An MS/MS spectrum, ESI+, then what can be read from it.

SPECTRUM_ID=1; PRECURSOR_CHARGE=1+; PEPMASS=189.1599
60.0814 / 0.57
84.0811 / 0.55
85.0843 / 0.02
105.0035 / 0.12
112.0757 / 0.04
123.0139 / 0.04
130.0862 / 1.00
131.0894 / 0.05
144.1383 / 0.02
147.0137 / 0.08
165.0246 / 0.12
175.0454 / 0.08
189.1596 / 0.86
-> [M+H]+, C9H20N2O2, C[N+](C)(C)CCCCC(N)C(=O)[O-], Nepsilon,nepsilon,nepsilon-trimethyllysine [level 2]. Retention time: 1.0 min.
Assigned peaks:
  60.0814 C3H10N+ protonated trimethylamine
  84.0811 C5H10N+
  130.0862 C6H12NO2+ (C3H9N lost)
  144.1383 C8H18NO+ (CH3NO lost)
  189.1596 precursor

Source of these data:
Organism or sample type: Pavona decussata
Instrument: ThermoTM Q-ExactiveTM mass spectrometer
Preparation in this study: Coral metabolite extracts analysed by UPLC coupled to quadrupole-Orbitrap mass spectrometry (Q Exactive).
Study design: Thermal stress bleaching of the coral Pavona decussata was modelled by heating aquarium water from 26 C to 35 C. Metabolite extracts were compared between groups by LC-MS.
This injection: material: coral
Data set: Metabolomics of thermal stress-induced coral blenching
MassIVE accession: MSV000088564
